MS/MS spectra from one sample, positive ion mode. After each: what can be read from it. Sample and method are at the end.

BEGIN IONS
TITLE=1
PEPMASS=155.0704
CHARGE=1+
109.0652 100 C7H9O+ loss of CH2O2
81.0705 83 C6H9+ loss of C2H2O3
113.9640 25
137.0599 21 C8H9O2+ loss of H2O
72.9378 19
131.9744 17
85.0654 15 C5H9O+ loss of C3H2O2
93.0704 12 C7H9+ loss of CH2O3
155.0703 9 C8H11O3+ (precursor)
95.0497 9 C6H7O+ loss of C2H4O2
90.9483 7
137.0712 4
79.0548 4 C6H7+ loss of C2H4O3
67.0549 3
127.0757 3
END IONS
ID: Likely formula C8H10O3 ([M+H]+, ion C8H11O3+). Estimated probability 0.75. RT = 7.1 min

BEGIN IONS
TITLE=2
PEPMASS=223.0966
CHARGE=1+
149.0963 100 C10H13O+ loss of C2H2O3
177.0912 48 C11H13O2+ loss of CH2O2
195.1022 20 C11H15O3+ loss of CO
121.1015 19 C9H13+
159.0801 10 C11H11O+ loss of CH2O2 + H2O
131.0855 10 C10H11+ loss of C2H4O4
123.0808 9 C8H11O+
133.1012 8 C10H13+ loss of C2H2O4
223.0963 8 C12H15O4+ (precursor)
107.0860 7 C8H11+
205.0856 6 C12H13O3+ loss of H2O
163.0577 5
167.1067 5 C10H15O2+ loss of C2O2
105.0703 5 C8H9+
93.0701 4 C7H9+
149.0590 4
135.0807 4 C9H11O+ loss of C3H4O3
121.0650 4
205.0634 3
109.0657 3
91.0277 2
END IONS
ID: Likely formula C12H14O4 ([M+H]+, ion C12H15O4+). Estimated probability 0.85. RT = 7.2 min

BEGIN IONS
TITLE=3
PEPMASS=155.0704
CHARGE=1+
109.0651 100 C7H9O+ loss of CH2O2
81.0704 82 C6H9+ loss of C2H2O3
113.9640 22
137.0600 20 C8H9O2+ loss of H2O
72.9377 18
131.9744 15
85.0653 14 C5H9O+ loss of C3H2O2
93.0704 10 C7H9+ loss of CH2O3
95.0496 9 C6H7O+ loss of C2H4O2
155.0701 7 C8H11O3+ (precursor)
90.9482 6
67.0549 6 C5H7+ loss of C3H4O3
79.0548 4 C6H7+ loss of C2H4O3
137.0710 3
127.0756 3
END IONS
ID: Likely formula C8H10O3 ([M+H]+, ion C8H11O3+). Estimated probability 0.75. RT = 7.2 min

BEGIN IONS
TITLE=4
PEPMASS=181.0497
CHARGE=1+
91.0547 100 C7H7+ loss of C2H2O4
145.0285 62
135.0442 54 C8H7O2+ loss of CH2O2
181.0494 52 C9H9O4+ (precursor)
107.0495 38 C7H7O+ loss of C2H2O3
79.0548 35 C6H7+
163.0390 28 C9H7O3+ loss of H2O
119.0493 20
81.0704 18 C6H9+ loss of C3O4
95.0497 17 C6H7O+ loss of C3H2O3
97.0652 11
125.0602 10 C7H9O2+ loss of C2O2
117.0338 10 C8H5O+ loss of CH2O2 + H2O
153.0546 9 C8H9O3+ loss of CO
109.0652 8 C7H9O+ loss of C2O3
93.0702 7 C7H9+ loss of C2O4
116.9725 7
89.0389 6 C7H5+ loss of C2H4O4
67.0548 4 C5H7+
137.0597 4 C8H9O2+ loss of CO2
68.9975 3 C3HO2+
83.0495 3 C5H7O+ loss of C4H2O3
121.1005 3
157.9926 2
END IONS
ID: Level 3: related to the [M+H]+ ion of Cantharidin, CC12C(=O)OC(=O)C1(C)C1CCC2O1, with -CH4 (-16.0313 Da). Ion C9H9O4+, neutral C9H8O4. The formula is firmer than the structure. RT = 6.9 min

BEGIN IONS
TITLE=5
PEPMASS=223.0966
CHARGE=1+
149.0963 100 C10H13O+ loss of C2H2O3
177.0911 42 C11H13O2+ loss of CH2O2
195.1014 18 C11H15O3+ loss of CO
121.1015 17 C9H13+
131.0858 14 C10H11+ loss of C2H4O4
223.0961 10 C12H15O4+ (precursor)
159.0803 9 C11H11O+ loss of CH2O2 + H2O
205.0857 9 C12H13O3+ loss of H2O
133.1011 9 C10H13+ loss of C2H2O4
123.0805 9 C8H11O+
107.0861 5 C8H11+
93.0702 5 C7H9+
109.0651 4 C7H9O+
139.1108 4
149.0598 4 C9H9O2+ loss of C3H6O2
135.0806 4
205.0630 4
121.0648 3
167.1059 3
176.9801 3
55.0185 3
163.0597 2
177.9699 2
152.0045 2
END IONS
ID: Likely formula C12H14O4 ([M+H]+, ion C12H15O4+). Estimated probability 0.85. RT = 7.0 min

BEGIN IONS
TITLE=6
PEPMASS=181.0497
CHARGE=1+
91.0547 100 C7H7+ loss of C2H2O4
145.0285 63
135.0442 62 C8H7O2+ loss of CH2O2
181.0495 52 C9H9O4+ (precursor)
107.0495 41 C7H7O+ loss of C2H2O3
79.0548 38 C6H7+
163.0390 32 C9H7O3+ loss of H2O
95.0496 22 C6H7O+ loss of C3H2O3
81.0705 21 C6H9+ loss of C3O4
119.0495 21
97.0651 14
125.0598 13 C7H9O2+ loss of C2O2
117.0338 10 C8H5O+ loss of CH2O2 + H2O
116.9724 10
153.0553 8 C8H9O3+ loss of CO
93.0701 8 C7H9+ loss of C2O4
109.0649 7 C7H9O+ loss of C2O3
67.0547 5 C5H7+
137.0595 5 C8H9O2+ loss of CO2
89.0389 4 C7H5+ loss of C2H4O4
68.9976 4 C3HO2+
121.1012 4
157.9933 3
83.0497 3 C5H7O+ loss of C4H2O3
139.0392 3
93.0337 2 C6H5O+ loss of C3H4O3
END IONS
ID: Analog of Cantharidin (CC12C(=O)OC(=O)C1(C)C1CCC2O1); mass difference -16.0313, -CH4. So [M+H]+ of C9H8O4. The formula is firmer than the structure. RT = 7.2 min

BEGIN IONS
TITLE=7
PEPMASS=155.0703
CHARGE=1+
109.0652 100 C7H9O+ loss of CH2O2
81.0705 85 C6H9+ loss of C2H2O3
113.9640 23
137.0600 23 C8H9O2+ loss of H2O
72.9378 18
131.9745 15
85.0654 13 C5H9O+ loss of C3H2O2
93.0704 12 C7H9+ loss of CH2O3
95.0497 9 C6H7O+ loss of C2H4O2
155.0702 9 C8H11O3+ (precursor)
90.9482 7
79.0548 5 C6H7+ loss of C2H4O3
67.0549 5 C5H7+ loss of C3H4O3
127.0762 4
END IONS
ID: Likely formula C8H10O3 ([M+H]+, ion C8H11O3+). Estimated probability 0.75. RT = 7.3 min

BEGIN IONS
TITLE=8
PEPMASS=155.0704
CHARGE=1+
109.0651 100 C7H9O+ loss of CH2O2
81.0705 83 C6H9+ loss of C2H2O3
113.9639 24
137.0601 21 C8H9O2+ loss of H2O
131.9743 18
72.9378 18
85.0654 14 C5H9O+ loss of C3H2O2
93.0704 11 C7H9+ loss of CH2O3
95.0496 10 C6H7O+ loss of C2H4O2
155.0704 9 C8H11O3+ (precursor)
90.9483 7
67.0550 4 C5H7+ loss of C3H4O3
137.0712 4
79.0548 3
127.0757 3
END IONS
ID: Likely formula C8H10O3 ([M+H]+, ion C8H11O3+). Estimated probability 0.75. RT = 6.9 min

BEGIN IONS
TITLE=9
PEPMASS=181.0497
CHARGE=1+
91.0547 100 C7H7+ loss of C2H2O4
145.0284 59
135.0441 56 C8H7O2+ loss of CH2O2
181.0495 53 C9H9O4+ (precursor)
79.0548 36 C6H7+
107.0495 34 C7H7O+ loss of C2H2O3
163.0389 25 C9H7O3+ loss of H2O
119.0494 23
81.0705 18 C6H9+ loss of C3O4
95.0496 16 C6H7O+ loss of C3H2O3
97.0652 12
153.0551 10 C8H9O3+ loss of CO
116.9726 10
117.0339 10 C8H5O+ loss of CH2O2 + H2O
125.0599 9 C7H9O2+ loss of C2O2
109.0651 7 C7H9O+ loss of C2O3
93.0703 6 C7H9+ loss of C2O4
89.0389 6 C7H5+ loss of C2H4O4
135.1166 5
107.0858 4
137.0597 4 C8H9O2+ loss of CO2
67.0550 4 C5H7+
121.1010 3
157.9926 3
163.1117 3
68.9976 3 C3HO2+
83.0494 2 C5H7O+ loss of C4H2O3
END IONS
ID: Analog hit: Cantharidin | CC12C(=O)OC(=O)C1(C)C1CCC2O1 | [M+H]+ | delta -16.0313 | -CH4. So [M+H]+ of C9H8O4. The scaffold is a hypothesis. RT = 7.1 min

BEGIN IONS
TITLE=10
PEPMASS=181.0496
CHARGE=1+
91.0547 100 C7H7+ loss of C2H2O4
145.0285 58
135.0441 55 C8H7O2+ loss of CH2O2
181.0493 49 C9H9O4+ (precursor)
107.0495 35 C7H7O+ loss of C2H2O3
79.0548 34 C6H7+
163.0390 24 C9H7O3+ loss of H2O
119.0495 21
95.0496 20 C6H7O+ loss of C3H2O3
81.0704 16 C6H9+ loss of C3O4
97.0653 11
125.0595 10 C7H9O2+ loss of C2O2
117.0340 9 C8H5O+ loss of CH2O2 + H2O
109.0649 9 C7H9O+ loss of C2O3
153.0546 8 C8H9O3+ loss of CO
116.9724 7
93.0701 5 C7H9+ loss of C2O4
89.0390 5 C7H5+ loss of C2H4O4
67.0548 4 C5H7+
137.0599 4 C8H9O2+ loss of CO2
68.9977 4 C3HO2+
157.9925 3
83.0497 3 C5H7O+ loss of C4H2O3
139.0385 3
139.9881 3
53.0392 3
END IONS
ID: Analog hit: Cantharidin | CC12C(=O)OC(=O)C1(C)C1CCC2O1 | [M+H]+ | delta -16.0313 | -CH4. That gives C9H8O4 ([M+H]+). Treat the relationship as a lead only. RT = 7.3 min

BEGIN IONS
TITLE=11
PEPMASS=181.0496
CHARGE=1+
91.0547 100 C7H7+ loss of C2H2O4
145.0285 54
135.0442 54 C8H7O2+ loss of CH2O2
181.0495 43 C9H9O4+ (precursor)
107.0494 33 C7H7O+ loss of C2H2O3
79.0548 31 C6H7+
163.0390 30 C9H7O3+ loss of H2O
119.0493 22
81.0705 19 C6H9+ loss of C3O4
95.0496 19 C6H7O+ loss of C3H2O3
125.0597 10 C7H9O2+ loss of C2O2
97.0650 10
117.0335 9 C8H5O+ loss of CH2O2 + H2O
153.0541 7 C8H9O3+ loss of CO
116.9720 6
109.0649 6 C7H9O+ loss of C2O3
137.0596 6 C8H9O2+ loss of CO2
68.9976 5 C3HO2+
93.0700 4 C7H9+ loss of C2O4
67.0549 4 C5H7+
83.0495 4 C5H7O+ loss of C4H2O3
89.0392 4 C7H5+ loss of C2H4O4
157.9925 3
69.0705 2
END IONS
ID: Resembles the [M+H]+ spectrum of Cantharidin (CC12C(=O)OC(=O)C1(C)C1CCC2O1, m/z 197.0808); the precursor differs by -CH4. Formula C9H8O4, [M+H]+. The scaffold is a hypothesis. RT = 7.0 min

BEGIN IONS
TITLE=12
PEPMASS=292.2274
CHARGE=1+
275.2006 100 C18H27O2+ loss of NH3
292.2283 45 C18H30NO2+ (precursor)
74.0971 45 C4H12N+
257.1904 34 C18H25O+ loss of H2O + NH3
145.1015 33 C11H13+
247.2066 22 C17H27O+ loss of CH3NO
159.1170 18 C12H15+
119.0859 18 C9H11+
81.0706 17 C6H9+
95.0862 16 C7H11+
163.1120 15 C11H15O+
239.1799 15 C18H23+ loss of 2 H2O + NH3
187.1110 14
93.0705 13 C7H9+
147.1172 11 C11H15+
121.1012 11 C9H13+
149.0968 10 C10H13O+
67.0550 10 C5H7+
177.1279 10 C12H17O+
69.0705 10 C5H9+
91.0546 10 C7H7+
173.0952 10
193.1222 10 C12H17O2+ loss of C6H13N
107.0858 10 C8H11+
123.0808 9 C8H11O+
155.0867 9 C12H11+
191.1441 8 C13H19O+
133.1024 8 C10H13+
169.1010 8
201.1275 8
79.0545 8 C6H7+
135.0814 7 C9H11O+
121.0653 7 C8H9O+
229.1938 7
109.0653 7 C7H9O+
END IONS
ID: Composition C18H30NO2+; not identified further. Estimated probability 0.98. RT = 7.3 min

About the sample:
MS platform: Q Exactive
Run type: blank
Method: LC-MS/MS positive mode, Q Exactive
Dataset: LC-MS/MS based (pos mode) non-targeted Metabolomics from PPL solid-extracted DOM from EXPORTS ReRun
